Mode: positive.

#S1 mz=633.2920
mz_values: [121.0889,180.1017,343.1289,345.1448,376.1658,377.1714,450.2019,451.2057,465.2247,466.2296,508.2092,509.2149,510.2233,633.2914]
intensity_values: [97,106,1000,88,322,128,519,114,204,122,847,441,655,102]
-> C34H41N4O8+; most likely C34H40N4O8 as [M+H]+. No structure assigned. Likely class: Tetrapyrroles and derivatives. (p = 0.94). Elutes at 199 s.
Assigned peaks: 633.2914 = C34H41N4O8+ precursor | 510.2233 = C27H32N3O7+ | 509.2149 = C27H31N3O7+• | 508.2092 = C27H30N3O7+ | 466.2296 = C33H28N3+ | 465.2247 = C23H33N2O8+ | 450.2019 = C25H28N3O5+ | 376.1658 = C22H22N3O3+ | 345.1448 = C18H21N2O5+ | 343.1289 = C18H19N2O5+ | 180.1017 = C10H14NO2+

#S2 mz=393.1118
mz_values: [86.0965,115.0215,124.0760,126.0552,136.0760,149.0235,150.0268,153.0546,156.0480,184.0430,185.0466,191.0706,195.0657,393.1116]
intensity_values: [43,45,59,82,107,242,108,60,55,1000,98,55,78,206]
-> Tentative composition C18H21N2O6S+. (p = 0.68). Elutes at 162 s.
Assigned peaks: 393.1116 = C18H21N2O6S+ precursor | 195.0657 = C10H11O4+ | 191.0706 = C11H11O3+ | 184.0430 = C8H10NO2S+ | 156.0480 = C7H10NOS+ | 153.0546 = C8H9O3+ | 149.0235 = C8H5O3+ | 136.0760 = C8H10NO+ | 126.0552 = C6H8NO2+ | 124.0760 = C7H10NO+ | 115.0215 = C5H7OS+ | 86.0965 = C5H12N+

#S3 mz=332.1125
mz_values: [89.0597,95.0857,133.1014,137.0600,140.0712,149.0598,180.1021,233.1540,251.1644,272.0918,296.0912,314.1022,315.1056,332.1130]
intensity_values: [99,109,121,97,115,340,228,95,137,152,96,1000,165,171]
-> Tentative composition C17H18NO6+. (p = 0.85). Elutes at 174 s.
Assigned peaks: 332.1130 = C17H18NO6+ precursor | 314.1022 = C17H16NO5+ loss of H2O | 296.0912 = C17H14NO4+ loss of 2 H2O | 272.0918 = C15H14NO4+ loss of C2H4O2 | 180.1021 = C10H14NO2+ | 149.0598 = C9H9O2+ | 140.0712 = C7H10NO2+ | 137.0600 = C8H9O2+ | 133.1014 = C10H13+ | 95.0857 = C7H11+ | 89.0597 = C4H9O2+

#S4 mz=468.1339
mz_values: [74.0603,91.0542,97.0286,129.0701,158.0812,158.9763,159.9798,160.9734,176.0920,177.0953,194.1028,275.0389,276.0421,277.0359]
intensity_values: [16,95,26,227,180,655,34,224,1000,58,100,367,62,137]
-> C23H28Cl2NO5+; most likely C23H27Cl2NO5 as [M+H]+. No structure assigned. (p = 0.95). Elutes at 219 s.
Assigned peaks: 275.0389 = C16H13Cl2+ | 194.1028 = C7H16NO5+ | 176.0920 = C7H14NO4+ | 158.9763 = C7H5Cl2+ | 158.0812 = C7H12NO3+ | 129.0701 = C10H9+ | 91.0542 = C7H7+

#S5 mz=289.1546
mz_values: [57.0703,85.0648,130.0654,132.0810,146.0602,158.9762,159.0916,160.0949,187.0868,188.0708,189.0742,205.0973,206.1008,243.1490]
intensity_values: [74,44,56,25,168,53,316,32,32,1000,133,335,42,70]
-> Trp-C5:0, C16H20N2O3, [M+H]+, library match (level 2). SMILES CCCCC(=O)NC(Cc1c[nH]c2ccccc12)C(=O)O. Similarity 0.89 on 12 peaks. Elutes at 218 s.
Assigned peaks: 243.1490 = C15H19N2O+ loss of CH2O2 | 205.0973 = C11H13N2O2+ (*NC(Cc1c[nH]c2ccccc12)C(=O)O) | 188.0708 = C11H10NO2+ (*C(Cc1c[nH]c2ccccc12)C(=O)O) | 187.0868 = C11H11N2O+ | 159.0916 = C10H11N2+ tryptophan immonium | 146.0602 = C9H8NO+ | 132.0810 = C9H10N+ (*Cc1c[nH]c2ccccc12) | 130.0654 = C9H8N+ indolylmethyl (quinolinium) | 85.0648 = C5H9O+ (*C(=O)CCCC) | 57.0703 = C4H9+ (*CCCC)

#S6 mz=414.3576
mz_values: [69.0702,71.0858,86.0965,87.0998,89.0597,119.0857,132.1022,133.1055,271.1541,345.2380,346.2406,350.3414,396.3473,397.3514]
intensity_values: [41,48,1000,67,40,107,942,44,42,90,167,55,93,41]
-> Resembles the [M+H]+ spectrum of 3-hydroxyhexadecanoyl leucine (CCCCCCCCCCCCCC(O)CC(=O)NC(CC(C)C)C(=O)O, m/z 386.3265); the precursor differs by +C2H4. So [M+H]+ of C24H47NO4. Probably C2H4 more (chain two carbons longer, or two methyls); the site is not known. The link is tentative. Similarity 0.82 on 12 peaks. Elutes at 360 s.
Assigned peaks: 396.3473 = C24H46NO3+ loss of H2O | 350.3414 = C23H44NO+ loss of CH2O2 + H2O | 132.1022 = C6H14NO2+ | 86.0965 = C5H12N+ | 71.0858 = C5H11+ | 69.0702 = C5H9+

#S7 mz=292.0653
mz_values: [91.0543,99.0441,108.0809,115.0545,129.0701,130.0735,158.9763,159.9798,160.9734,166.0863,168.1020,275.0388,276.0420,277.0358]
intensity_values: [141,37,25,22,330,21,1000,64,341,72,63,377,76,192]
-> Composition C16H16Cl2N+; not identified further. Likely class: Tetralins. (p = 0.99). Elutes at 230 s.
Assigned peaks: 275.0388 = C16H13Cl2+ loss of NH3 | 158.9763 = C7H5Cl2+ | 129.0701 = C10H9+ | 91.0543 = C7H7+

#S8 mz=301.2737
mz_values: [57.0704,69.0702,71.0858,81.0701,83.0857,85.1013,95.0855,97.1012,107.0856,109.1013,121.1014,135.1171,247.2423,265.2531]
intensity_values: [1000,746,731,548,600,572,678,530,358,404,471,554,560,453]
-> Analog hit: 16-hydroxypalmitic acid | O=C(O)CCCCCCCCCCCCCCCO | [M+H]+ | delta +28.0313 | +C2H4. Formula C18H36O3, [M+H]+. Reads as C2H4 more (chain two carbons longer, or two methyls). Elutes at 358 s.
Assigned peaks: 265.2531 = C18H33O+ loss of 2 H2O | 247.2423 = C18H31+ loss of 3 H2O | 135.1171 = C10H15+ | 121.1014 = C9H13+ | 109.1013 = C8H13+ | 107.0856 = C8H11+ | 97.1012 = C7H13+ | 95.0855 = C7H11+ | 85.1013 = C6H13+ | 83.0857 = C6H11+ | 81.0701 = C6H9+ | 71.0858 = C5H11+ | 69.0702 = C5H9+ | 57.0704 = C4H9+

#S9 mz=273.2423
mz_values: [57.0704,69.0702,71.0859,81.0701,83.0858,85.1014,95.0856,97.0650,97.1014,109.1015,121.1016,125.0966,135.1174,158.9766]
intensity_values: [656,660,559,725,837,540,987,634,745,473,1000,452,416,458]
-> C16H33O3+; most likely C16H32O3 as [M+H]+. No structure assigned. (p = 0.93). Elutes at 322 s.
Assigned peaks: 135.1174 = C10H15+ | 125.0966 = C8H13O+ | 121.1016 = C9H13+ | 109.1015 = C8H13+ | 97.1014 = C7H13+ | 97.0650 = C6H9O+ | 95.0856 = C7H11+ | 85.1014 = C6H13+ | 83.0858 = C6H11+ | 81.0701 = C6H9+ | 71.0859 = C5H11+ | 69.0702 = C5H9+ | 57.0704 = C4H9+

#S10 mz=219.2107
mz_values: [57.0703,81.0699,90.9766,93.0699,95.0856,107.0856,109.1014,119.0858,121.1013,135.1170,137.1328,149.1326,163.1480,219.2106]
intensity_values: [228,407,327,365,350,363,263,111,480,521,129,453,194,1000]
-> Composition C16H27+; not identified further. (p = 1.00). Elutes at 322 s.
Assigned peaks: 219.2106 = C16H27+ precursor | 163.1480 = C12H19+ loss of C4H8 | 149.1326 = C11H17+ loss of C5H10 | 137.1328 = C10H17+ loss of C6H10 | 135.1170 = C10H15+ loss of C6H12 | 121.1013 = C9H13+ loss of C7H14 | 119.0858 = C9H11+ | 109.1014 = C8H13+ | 107.0856 = C8H11+ | 95.0856 = C7H11+ | 93.0699 = C7H9+ | 81.0699 = C6H9+ | 57.0703 = C4H9+

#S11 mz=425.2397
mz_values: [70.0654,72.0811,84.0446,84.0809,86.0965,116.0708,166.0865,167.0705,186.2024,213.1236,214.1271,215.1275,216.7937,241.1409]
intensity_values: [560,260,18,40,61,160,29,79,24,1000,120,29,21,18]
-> Composition C20H33N4O6+; not identified further. Likely class: Polypeptides. (p = 0.99). Elutes at 134 s.
Assigned peaks: 213.1236 = C10H17N2O3+ | 167.0705 = C9H11O3+ | 116.0708 = C5H10NO2+ | 86.0965 = C5H12N+ | 84.0809 = C5H10N+ | 72.0811 = C4H10N+ | 70.0654 = C4H8N+

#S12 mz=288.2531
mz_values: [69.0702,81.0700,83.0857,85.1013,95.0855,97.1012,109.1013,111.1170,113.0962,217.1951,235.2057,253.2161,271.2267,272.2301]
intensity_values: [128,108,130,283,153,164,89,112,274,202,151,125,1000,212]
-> C16H34NO3+; most likely C16H30O3 as [M+NH4]+. No structure assigned. Likely class: Fatty Acyls. (p = 0.98). Elutes at 331 s.
Assigned peaks: 271.2267 = C16H31O3+ loss of NH3 | 253.2161 = C16H29O2+ loss of H2O + NH3 | 235.2057 = C16H27O+ loss of 2 H2O + NH3 | 217.1951 = C16H25+ loss of H9NO3 | 113.0962 = C7H13O+ | 111.1170 = C8H15+ | 109.1013 = C8H13+ | 97.1012 = C7H13+ | 95.0855 = C7H11+ | 85.1013 = C6H13+ | 83.0857 = C6H11+ | 81.0700 = C6H9+ | 69.0702 = C5H9+

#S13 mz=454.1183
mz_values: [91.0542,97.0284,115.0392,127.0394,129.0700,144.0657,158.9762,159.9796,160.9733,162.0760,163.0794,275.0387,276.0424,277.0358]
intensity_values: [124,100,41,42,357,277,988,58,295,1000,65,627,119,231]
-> C22H26Cl2NO5+; most likely C22H25Cl2NO5 as [M+H]+. No structure assigned. (p = 0.98). Elutes at 216 s.
Possible structures for C22H25Cl2NO5 [M+H]+ (probability): OCC1OC(NC2CCC(c3ccc(Cl)c(Cl)c3)c3ccccc32)C(O)C(O)C1O, p=0.11 | O=C(CNC1CCC(c2ccc(Cl)c(Cl)c2)c2ccccc21)C(O)C(O)C(O)CO (in silico), p=0.04 | other, p=0.85
Assigned peaks: 275.0387 = C16H13Cl2+ | 162.0760 = C6H12NO4+ | 158.9762 = C7H5Cl2+ | 144.0657 = C6H10NO3+ | 129.0700 = C10H9+ | 127.0394 = C6H7O3+ | 115.0392 = C5H7O3+ | 97.0284 = C5H5O2+ | 91.0542 = C7H7+

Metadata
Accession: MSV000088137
